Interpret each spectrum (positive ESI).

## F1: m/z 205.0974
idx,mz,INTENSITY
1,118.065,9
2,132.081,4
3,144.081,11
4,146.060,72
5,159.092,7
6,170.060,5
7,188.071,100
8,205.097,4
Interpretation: [M+H]+, C11H12N2O2, NC(Cc1c[nH]c2ccccc12)C(=O)O, Tryptophan [level 2] Alternative with the same formula: O=C(O)CNCc1c[nH]c2ccccc12. Compound class: Organoheterocyclic compounds / Indoles and derivatives. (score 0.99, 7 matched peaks). tR 237 s.
Assigned peaks: 118.065 = C8H8N+ loss of C3H5NO2; 132.081 = C9H10N+ loss of C2H3NO2; 144.081 = C10H10N+ loss of CH3NO2; 146.060 = C9H8NO+ loss of C2H5NO; 159.092 = C10H11N2+ loss of CH2O2; 170.060 = C11H8NO+ loss of H2O + NH3; 188.071 = C11H10NO2+ loss of NH3; 205.097 = C11H13N2O2+ precursor

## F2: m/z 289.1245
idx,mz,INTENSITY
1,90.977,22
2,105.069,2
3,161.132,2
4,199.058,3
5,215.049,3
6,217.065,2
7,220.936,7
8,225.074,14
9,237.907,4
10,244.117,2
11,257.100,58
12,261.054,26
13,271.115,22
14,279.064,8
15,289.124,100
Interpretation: No annotation. tR 238 s.

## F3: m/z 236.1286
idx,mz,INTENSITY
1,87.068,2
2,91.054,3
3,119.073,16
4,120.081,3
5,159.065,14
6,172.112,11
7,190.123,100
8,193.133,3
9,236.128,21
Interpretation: C13H18NO3+; most likely C13H17NO3 as [M+H]+. No structure assigned. Likely class: Carboxylic acids and derivatives. Estimated probability 0.99. tR 239 s.
Assigned peaks: 119.073 = C8H9N+•; 172.112 = C12H14N+ loss of CH2O2 + H2O; 190.123 = C12H16NO+ loss of CH2O2; 236.128 = C13H18NO3+ precursor
Structure candidates for C13H17NO3 [M+H]+, most likely first: CC(=O)C(C)NC(Cc1ccccc1)C(=O)O (in silico) (0.19); other (0.81)

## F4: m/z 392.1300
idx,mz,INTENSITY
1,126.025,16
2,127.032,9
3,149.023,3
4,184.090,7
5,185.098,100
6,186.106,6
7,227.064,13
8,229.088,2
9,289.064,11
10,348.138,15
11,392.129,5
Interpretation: No confident match or formula. tR 239 s.

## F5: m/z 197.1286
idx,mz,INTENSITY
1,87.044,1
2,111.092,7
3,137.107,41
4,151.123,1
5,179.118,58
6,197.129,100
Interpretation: Ion formula C10H17N2O2+; adduct and structure open. Estimated probability 0.99. tR 240 s.
Assigned peaks: 111.092 = C6H11N2+ loss of C4H6O2; 137.107 = C8H13N2+ loss of C2H4O2; 179.118 = C10H15N2O+ loss of H2O; 197.129 = C10H17N2O2+ precursor

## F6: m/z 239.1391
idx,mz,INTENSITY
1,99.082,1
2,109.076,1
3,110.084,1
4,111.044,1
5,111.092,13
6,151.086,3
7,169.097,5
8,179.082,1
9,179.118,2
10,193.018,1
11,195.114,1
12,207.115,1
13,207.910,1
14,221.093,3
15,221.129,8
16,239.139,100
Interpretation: Ion formula probably C12H19N2O3+. Estimated probability 0.69. tR 241 s.
Assigned peaks: 109.076 = C6H9N2+; 111.044 = C6H7O2+; 111.092 = C6H11N2+; 151.086 = C8H11N2O+ loss of C4H8O2; 169.097 = C8H13N2O2+ loss of C4H6O; 179.082 = C9H11N2O2+ loss of C3H8O; 179.118 = C10H15N2O+ loss of C2H4O2; 221.129 = C12H17N2O2+ loss of H2O; 239.139 = C12H19N2O3+ precursor

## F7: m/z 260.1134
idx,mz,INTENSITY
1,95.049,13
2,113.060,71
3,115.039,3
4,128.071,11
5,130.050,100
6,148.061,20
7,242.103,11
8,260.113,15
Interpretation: C11H18NO6+; most likely C11H17NO6 as [M+H]+. No structure assigned. Estimated probability 0.81. tR 241 s.
Assigned peaks: 95.049 = C6H7O+; 113.060 = C6H9O2+; 128.071 = C6H10NO2+; 130.050 = C5H8NO3+; 148.061 = C5H10NO4+; 242.103 = C11H16NO5+ loss of H2O; 260.113 = C11H18NO6+ precursor

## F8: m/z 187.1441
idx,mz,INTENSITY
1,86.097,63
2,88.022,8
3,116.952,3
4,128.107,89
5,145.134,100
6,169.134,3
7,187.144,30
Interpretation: C9H18N2O2, seen as [M+H]+; assigned to N-(5-acetamidopentyl)acetamide, CC(=O)NCCCCCNC(C)=O. Likely class: Carboxylic acids and derivatives. Estimated probability 1.00. tR 244 s.
Assigned peaks: 86.097 = C5H12N+; 128.107 = C7H14NO+ loss of C2H5NO; 145.134 = C7H17N2O+ loss of C2H2O; 187.144 = C9H19N2O2+ precursor
Structure candidates for C9H18N2O2 [M+H]+, most likely first: N-(5-acetamidopentyl)acetamide, CC(=O)NCCCCCNC(C)=O (1.00); other (0.00)

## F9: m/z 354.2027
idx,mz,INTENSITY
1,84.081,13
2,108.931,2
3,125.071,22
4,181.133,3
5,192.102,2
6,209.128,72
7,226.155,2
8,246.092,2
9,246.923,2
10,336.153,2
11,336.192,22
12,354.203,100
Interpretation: Ion formula probably C17H28N3O5+. Estimated probability 0.86. tR 245 s.
Assigned peaks: 84.081 = C5H10N+; 125.071 = C6H9N2O+; 181.133 = C10H17N2O+; 209.128 = C11H17N2O2+; 336.192 = C17H26N3O4+ loss of H2O; 354.203 = C17H28N3O5+ precursor

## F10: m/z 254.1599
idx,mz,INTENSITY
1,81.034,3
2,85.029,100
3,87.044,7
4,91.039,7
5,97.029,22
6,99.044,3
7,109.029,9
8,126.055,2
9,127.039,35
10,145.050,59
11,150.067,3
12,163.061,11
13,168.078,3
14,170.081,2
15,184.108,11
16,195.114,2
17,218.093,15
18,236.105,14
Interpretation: C10H24NO6+; most likely C10H20O6 as [M+NH4]+. No structure assigned. Estimated probability 0.96. tR 246 s.
Assigned peaks: 85.029 = C4H5O2+; 87.044 = C4H7O2+; 91.039 = C3H7O3+; 97.029 = C5H5O2+; 109.029 = C6H5O2+; 127.039 = C6H7O3+
Structure candidates for C10H20O6 [M+NH4]+, most likely first: Butyl-a-glucopyranoside, CCCCOC1OC(CO)C(O)C(O)C1O (0.15); 2-butan-2-yloxy-6-(hydroxymethyl)oxane-3,4,5-triol, CCC(C)OC1OC(CO)C(O)C(O)C1O (0.09); 2-(hydroxymethyl)-6-(2-methylpropoxy)oxane-3,4,5-triol, CC(C)COC1OC(CO)C(O)C(O)C1O (0.07); n-butyl-beta-d-fructopyranoside, CCCCOC1(CO)OCC(O)C(O)C1O (0.03); other (0.66)

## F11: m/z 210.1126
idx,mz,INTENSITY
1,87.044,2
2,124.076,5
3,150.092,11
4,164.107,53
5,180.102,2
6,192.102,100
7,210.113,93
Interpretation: C11H16NO3+; most likely C11H15NO3 as [M+H]+. No structure assigned. Estimated probability 0.94. tR 250 s.
Assigned peaks: 124.076 = C7H10NO+ loss of C4H6O2; 150.092 = C9H12NO+ loss of C2H4O2; 164.107 = C10H14NO+ loss of CH2O2; 192.102 = C11H14NO2+ loss of H2O; 210.113 = C11H16NO3+ precursor
Structure candidates for C11H15NO3 [M+H]+, most likely first: C=CC1C(O)OC=C2C(=O)N(C)CCC21 (0.12); 1-methyl-2-oxo-1-azaspiro[4.5]dec-6-ene-9-carboxylic acid, CN1C(=O)CCC12C=CCC(C(=O)O)C2 (0.05); other (0.83)

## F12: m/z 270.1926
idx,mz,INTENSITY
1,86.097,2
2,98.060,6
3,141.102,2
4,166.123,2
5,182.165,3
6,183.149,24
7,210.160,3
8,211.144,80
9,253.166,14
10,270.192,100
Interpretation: Ion formula C12H24N5O2+; adduct and structure open. Likely class: Carboxylic acids and derivatives. Estimated probability 1.00. tR 252 s.
Assigned peaks: 98.060 = C5H8NO+; 182.165 = C10H20N3+ loss of C2H4N2O2; 183.149 = C10H19N2O+ loss of C2H5N3O; 211.144 = C11H19N2O2+ loss of CH5N3; 253.166 = C12H21N4O2+ loss of NH3; 270.192 = C12H24N5O2+ precursor

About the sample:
Sample origin: Fusarium culmorum
MS platform: Q-Exactive
Preparation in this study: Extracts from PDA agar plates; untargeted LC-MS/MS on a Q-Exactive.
Sample: medium: PDA agar; treatment: monoculture
Dataset: Fusarium - Serratia Interaction
Repository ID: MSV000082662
